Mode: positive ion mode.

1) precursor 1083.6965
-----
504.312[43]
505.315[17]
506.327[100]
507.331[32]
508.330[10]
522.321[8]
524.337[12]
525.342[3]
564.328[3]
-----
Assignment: Composition C58H103N2O12S2+; not identified further. Likely class: Steroids and steroid derivatives. Retention 5.3 min.
Ranked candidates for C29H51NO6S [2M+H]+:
  0.30 3alpha,7alpha-dihydroxy-5beta-cholestan-26-oyl taurine, CC(CCCC(C)C1CCC2C3C(O)CC4CC(O)CCC4(C)C3CCC12C)C(=O)NCCS(=O)(=O)O
  0.70 not listed

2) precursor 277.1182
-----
103.053[6] C8H7+ (C6H10N2O4 lost)
108.047[5]
118.066[9] C8H8N+ (C6H9NO4 lost)
120.081[100] C8H10N+ (C6H7NO4 lost)
121.088[23]
124.066[7]
124.082[7]
149.023[21] C8H5O3+ (C6H12N2O lost)
149.055[5] C4H9N2O4+ (C10H8 lost)
149.082[5] C6H13O4+ (C8H4N2 lost)
156.007[11]
166.088[11] C9H12NO2+ (C5H5NO2 lost)
167.089[5]
170.042[5]
175.128[7]
178.077[8]
182.119[8]
185.096[8] C13H13O+ (CH4N2O3 lost)
186.028[6]
186.089[20]
187.097[5]
191.091[6]
199.082[9]
204.000[5]
204.042[8]
206.087[6]
213.117[12]
215.100[5]
224.071[6] C14H10NO2+ (2 H2O + NH3 lost)
228.134[7]
231.085[5]
231.114[12] C13H15N2O2+ (CH2O2 lost)
-----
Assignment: Ion formula probably C14H17N2O4+. Likely class: Carboxylic acids and derivatives. Retention 2.8 min.
Ranked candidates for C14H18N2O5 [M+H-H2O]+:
  0.23 Glutamylphenylalanine, NC(CCC(=O)NC(Cc1ccccc1)C(=O)O)C(=O)O
  0.77 not listed

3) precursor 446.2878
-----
95.087[19] C7H11+
143.087[26] C11H11+
157.103[38]
159.118[41] C12H15+
169.100[37] C13H13+
171.117[21] C13H15+
173.133[29] C13H17+
185.132[20] C14H17+
197.132[31] C15H17+
199.148[79] C15H19+
209.131[60] C16H17+
211.145[65]
213.167[44]
215.146[20]
223.146[29] C17H19+
225.164[76] C17H21+
227.140[43]
235.147[28]
237.159[24]
241.157[25] C17H21O+
251.179[54] C19H23+ (C7H17NO5 lost)
253.159[49]
253.190[20]
265.192[36]
287.196[33]
307.244[90] C23H31+ (C3H9NO5 lost)
308.235[28]
317.227[46] C24H29+ (C2H11NO5 lost)
319.236[26]
325.255[19] C23H33O+ (C3H7NO4 lost)
326.257[19]
335.237[100] C24H31O+ (C2H9NO4 lost)
336.237[20]
337.251[51]
353.252[49]
355.262[34]
-----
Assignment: Level 3: related to the [M+H]+ ion of Glyco-delta22-omega-muricholic acid, CC(C=CC(=O)NCC(=O)O)C1CCC2C3C(O)C(O)C4CC(O)CCC4(C)C3CCC12C, with -H2O (-18.0106 Da). (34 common, 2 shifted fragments) That gives C26H40NO5+. Treat the relationship as a lead only. Retention 4.8 min.

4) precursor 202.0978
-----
103.047[7]
105.056[4]
105.074[7]
115.054[16] C9H7+ (C2H5N3O lost)
116.056[5]
117.058[44]
118.064[9]
130.065[52] C9H8N+ (C2H4N2O lost)
131.071[7]
132.081[100] C9H10N+ (C2H2N2O lost)
133.086[9]
157.076[3]
159.082[6]
170.073[5] C10H8N3+ (CH4O lost)
174.103[18] C10H12N3+ (CO lost)
175.111[3]
187.074[19]
188.066[6]
202.098[67] precursor
-----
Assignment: Composition C11H12N3O+; not identified further. Retention 2.6 min.

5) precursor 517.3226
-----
107.088[13]
109.099[14]
121.101[16] C9H13+
126.022[36]
133.103[13] C10H13+
135.116[25] C10H15+
147.117[20] C11H15+
149.134[22] C11H17+
161.132[29] C12H17+
163.148[22] C12H19+
173.131[14]
175.148[37] C13H19+
177.123[14]
187.149[17] C14H19+
189.163[32] C14H21+
201.165[57] C15H21+
203.183[18] C12H27S+
208.063[30]
213.163[20] C16H21+
215.179[60] C16H23+
227.175[15]
241.187[15]
243.211[13] C18H27+
255.211[53] C19H27+
256.214[15]
257.222[19]
283.242[38] C21H31+
321.256[13] C24H33+ (C3H16O7S lost)
339.264[27]
365.321[16] C24H45S+ (C3H4O7 lost)
383.330[100] C24H47OS+ (C3H2O6 lost)
384.334[27]
401.335[52]
402.346[21]
464.277[97]
465.280[15]
-----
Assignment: C27H49O7S+; most likely C27H48O7S as [M+H]+. No structure assigned. Likely class: Steroids and steroid derivatives. Retention 5.2 min.

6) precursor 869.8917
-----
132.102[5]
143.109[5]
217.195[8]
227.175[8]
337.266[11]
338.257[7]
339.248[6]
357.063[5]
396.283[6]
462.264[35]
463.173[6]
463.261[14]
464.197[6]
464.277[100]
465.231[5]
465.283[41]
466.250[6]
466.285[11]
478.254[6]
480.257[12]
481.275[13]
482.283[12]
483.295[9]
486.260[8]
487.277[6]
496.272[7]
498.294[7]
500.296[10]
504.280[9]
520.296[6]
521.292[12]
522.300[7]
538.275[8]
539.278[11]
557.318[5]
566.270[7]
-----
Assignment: No confident match or formula. Retention 4.1 min.

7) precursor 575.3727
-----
126.023[10] C2H8NO3S+
145.102[9] C11H13+
148.004[5]
159.117[7] C12H15+
171.115[3]
185.134[4]
199.147[6] C15H19+
201.167[3]
213.165[9] C16H21+
227.181[9]
241.195[7] C18H25+
250.112[10] C10H20NO4S+
253.196[11] C19H25+
255.211[6] C19H27+
269.192[4]
281.226[4] C21H29+
351.308[3]
361.286[4]
379.298[31]
380.301[9]
502.302[10]
503.302[4]
504.313[100] C29H46NO4S+ (H9NO3 lost)
505.316[33]
506.315[8]
522.324[12] C29H48NO5S+ (2 H2O + NH3 lost)
523.325[6]
524.281[5]
-----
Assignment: C29H55N2O7S+; most likely C29H51NO7S as [M+NH4]+. No structure assigned. Likely class: Steroids and steroid derivatives. Retention 4.9 min.
Ranked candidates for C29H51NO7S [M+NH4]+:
  0.47 CC(CCCC(C)C1CCC2C3C(O)CC4CC(O)CCC4(C)C3CC(O)C12C)C(=O)NCCS(=O)(=O)O
  0.53 not listed

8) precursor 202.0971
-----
105.071[6] C8H9+ (C3H3N3O lost)
109.091[4]
115.055[19] C9H7+ (C2H5N3O lost)
116.057[17]
117.058[49]
118.062[10]
129.098[6]
130.064[59] C9H8N+ (C2H4N2O lost)
131.050[5] C9H7O+ (C2H5N3 lost)
131.071[14]
132.080[100] C9H10N+ (C2H2N2O lost)
133.085[5]
157.078[7] C10H9N2+ (CH3NO lost)
159.078[5]
160.091[7]
174.099[8]
175.104[6]
187.072[10]
202.098[94] precursor
-----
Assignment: Composition C11H12N3O+; not identified further. Retention 2.6 min.

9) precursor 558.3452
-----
109.103[4]
126.022[15] C2H8NO3S+
145.101[15] C11H13+
147.118[4] C11H15+
159.117[14] C12H15+
161.131[4] C12H17+
171.119[6]
173.133[5] C13H17+
185.132[6] C14H17+
187.149[4] C14H19+
199.147[9] C15H19+
201.163[5] C15H21+
213.162[12] C16H21+
215.178[5] C16H23+
222.081[3] C8H16NO4S+
227.179[12] C17H23+
239.179[4] C18H23+
241.194[14] C18H25+
250.110[15]
251.181[3]
253.195[18] C19H25+
254.197[4]
255.209[10] C19H27+
269.189[5] C19H25O+
271.204[3] C19H27O+
281.227[5] C21H29+
351.302[4]
361.292[4]
379.298[41] C27H39O+ (C2H13NO6S lost)
380.302[12]
396.218[3]
504.312[100] C29H46NO4S+ (3 H2O lost)
505.317[36]
506.315[8]
522.321[4]
534.220[6]
-----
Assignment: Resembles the [M+H]+ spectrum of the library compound (CC(CCC(=O)NCCS(=O)(=O)O)C1C(O)CC2C3C(O)CC4CC(O)CCC4(C)C3CCC21C, m/z 516.2990); the precursor differs by +C3H6. 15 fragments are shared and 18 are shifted. Likely C29H51NO7S, observed as [M+H]+. The scaffold is a hypothesis. Retention 4.9 min.

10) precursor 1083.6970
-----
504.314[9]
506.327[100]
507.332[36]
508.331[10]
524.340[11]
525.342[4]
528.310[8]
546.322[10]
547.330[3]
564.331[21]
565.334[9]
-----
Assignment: Composition C58H103N2O12S2+; not identified further. Likely class: Steroids and steroid derivatives. Retention 5.4 min.
Ranked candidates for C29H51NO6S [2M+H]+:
  0.30 3alpha,7alpha-dihydroxy-5beta-cholestan-26-oyl taurine, CC(CCCC(C)C1CCC2C3C(O)CC4CC(O)CCC4(C)C3CCC12C)C(=O)NCCS(=O)(=O)O
  0.70 not listed

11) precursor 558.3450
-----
126.023[22] C2H8NO3S+
145.102[21] C11H13+
147.117[7] C11H15+
157.103[5]
159.117[15] C12H15+
161.134[6] C12H17+
171.117[7] C13H15+
173.133[8] C13H17+
185.132[5] C14H17+
187.151[6] C11H23S+
199.148[12] C15H19+
201.164[6] C15H21+
211.150[4]
213.164[16] C16H21+
215.178[5] C16H23+
222.080[5]
225.163[4] C17H21+
227.179[14] C17H23+
241.195[17] C18H25+
248.093[5]
250.111[20] C10H20NO4S+
253.193[23] C19H25+
254.199[5]
255.210[11] C19H27+
267.208[4] C20H27+
269.190[5]
281.224[9] C21H29+
351.301[5]
379.299[50] C27H39O+ (C2H13NO6S lost)
380.305[14]
502.298[10]
504.313[100] C29H46NO4S+ (3 H2O lost)
505.317[35]
506.317[11]
522.324[6] C29H48NO5S+ (2 H2O lost)
534.217[5]
-----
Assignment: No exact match. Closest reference: a known compound, CC(CCC(O)C(C)C(=O)NCCS(=O)(=O)O)C1CCC2C3C(O)CC4CC(O)CCC4(C)C3CC(O)C12C ([M+H]+ 574.3408), shifted by -15.9949 (-O). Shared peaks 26, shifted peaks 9. Formula C29H51NO7S, [M+H]+. The scaffold is a hypothesis. Retention 4.9 min.

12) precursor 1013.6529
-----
104.108[26] C5H14NO+
184.075[19]
459.160[3]
459.245[23]
460.246[7]
496.339[29]
497.343[6]
518.321[100]
519.325[30]
520.328[5]
522.364[4]
1013.649[4] precursor
-----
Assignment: Composition C48H100N2NaO14P2+; not identified further. Likely class: Glycerophospholipids. Retention 5.9 min.

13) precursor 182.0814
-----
95.050[25] C6H7O+ (C3H5NO2 lost)
96.053[8]
96.082[37]
97.075[5]
107.040[10]
107.057[9]
108.050[8]
109.054[5]
118.065[5]
119.050[100] C8H7O+ (CH5NO2 lost)
120.054[12]
121.059[4]
123.044[65] C7H7O2+ (C2H5NO lost)
124.048[4]
124.071[3]
135.087[6]
136.039[4]
136.076[70] C8H10NO+ (CH2O2 lost)
137.077[4]
147.045[19] C9H7O2+ (H2O + NH3 lost)
163.088[6]
165.058[7]
166.059[5]
-----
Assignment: Formula C9H11NO3, ion [M+H]+. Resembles Tyrosine (c1cc(CC(N)C(=O)O)ccc1O) but not peak for peak; possibly an isomer. The isomer o-Tyrosine (NC(Cc1ccccc1O)C(=O)O) fits about as well. Compound class: Carboxylic acids and derivatives. Retention 0.4 min.

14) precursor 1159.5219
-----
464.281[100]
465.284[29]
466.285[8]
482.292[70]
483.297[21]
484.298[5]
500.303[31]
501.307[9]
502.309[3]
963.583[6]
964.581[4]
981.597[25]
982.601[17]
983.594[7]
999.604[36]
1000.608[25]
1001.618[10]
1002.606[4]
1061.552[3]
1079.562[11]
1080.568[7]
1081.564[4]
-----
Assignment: Level 4: . Retention 4.1 min.

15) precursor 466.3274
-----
98.984[4]
294.313[100] C20H40N+ (C3H9O6P lost)
295.315[18]
312.324[24] C20H42NO+ (C3H7O5P lost)
313.327[5]
392.287[4]
448.317[3]
466.325[5] precursor
-----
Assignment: C23H49NO6P+; most likely C23H48NO6P as [M+H]+. No structure assigned. Likely class: Glycerophospholipids. Retention 6.6 min.
Ranked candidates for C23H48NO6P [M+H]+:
  0.09 CCCCCCCCC=CCCCCCCCCNCCOP(=O)(O)OCC(O)CO (in silico)
  0.91 not listed

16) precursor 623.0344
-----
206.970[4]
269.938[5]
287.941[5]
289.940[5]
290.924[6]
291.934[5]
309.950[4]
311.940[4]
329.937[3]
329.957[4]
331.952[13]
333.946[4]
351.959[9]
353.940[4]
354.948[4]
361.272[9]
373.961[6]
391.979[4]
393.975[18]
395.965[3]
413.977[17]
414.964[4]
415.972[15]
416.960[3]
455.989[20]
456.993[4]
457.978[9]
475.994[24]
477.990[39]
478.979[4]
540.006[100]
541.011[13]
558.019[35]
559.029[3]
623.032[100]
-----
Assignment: Unknown. Retention 5.9 min.

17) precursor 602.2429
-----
148.004[100]
149.999[6] C5H5NNaOS+
175.146[3]
201.166[4]
243.208[3]
361.242[4] C19H37O4S+
466.280[5]
486.265[94]
487.197[4]
487.266[31]
488.261[6]
502.229[10]
504.273[18] C26H43NNaO5S+ (H2O4S lost)
505.281[5]
520.233[5]
-----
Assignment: taurodeoxycholic acid 3-sulfate, CC(CCC(=O)NCCS(=O)(=O)O)C1CCC2C3CCC4CC(OS(=O)(=O)O)CCC4(C)C3CC(O)C12C or a close isomer (C26H45NO9S2, [M+Na]+). Likely class: Steroids and steroid derivatives. Retention 4.1 min.
Ranked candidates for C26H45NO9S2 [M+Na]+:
  0.34 taurodeoxycholic acid 3-sulfate, CC(CCC(=O)NCCS(=O)(=O)O)C1CCC2C3CCC4CC(OS(=O)(=O)O)CCC4(C)C3CC(O)C12C
  0.08 Taurochenodeoxycholic acid 3-sulfate, CC(CCC(=O)NCCS(=O)(=O)O)C1CCC2C3C(O)CC4CC(OS(=O)(=O)O)CCC4(C)C3CCC12C
  0.05 Taurochenodeoxycholic acid 7-sulfate, CC(CCC(=O)NCCS(=O)(=O)O)C1CCC2C3C(OS(=O)(=O)O)CC4CC(O)CCC4(C)C3CCC12C
  0.53 not listed

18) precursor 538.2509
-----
105.066[3]
109.094[2]
121.105[2]
123.055[7] C6H7N2O+
123.118[2] C9H15+
148.007[3]
161.136[2]
163.145[2]
171.115[3]
184.071[2] C5H9F3N3O+
185.126[2] C7H16F3N2+
199.145[2]
213.163[3]
215.183[2] C13H24FO+
217.152[3] C11H19F2N2+
227.185[2]
253.159[2]
253.197[3]
255.207[3]
335.238[3]
353.239[7] C23H30FN2+ (C5HF2N5O lost)
354.251[3]
363.293[2]
381.313[3]
395.263[2]
399.324[2]
478.243[4] C27H30F2N5O+ (CHFN2 lost)
502.185[3]
502.227[5]
503.241[3] C28H29F2N6O+ (H2FN lost)
518.193[3]
520.241[19] C28H29F3N7+ (H2O lost)
521.254[6]
522.241[3]
536.420[3]
538.251[100] precursor
-----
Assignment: C28H31F3N7O+ fits the precursor and fragments; [M+H]+ of C28H30F3N7O. Structure not assigned. Retention 4.7 min.

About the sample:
Source given for the study: animalia
MS platform: maXis
Preparation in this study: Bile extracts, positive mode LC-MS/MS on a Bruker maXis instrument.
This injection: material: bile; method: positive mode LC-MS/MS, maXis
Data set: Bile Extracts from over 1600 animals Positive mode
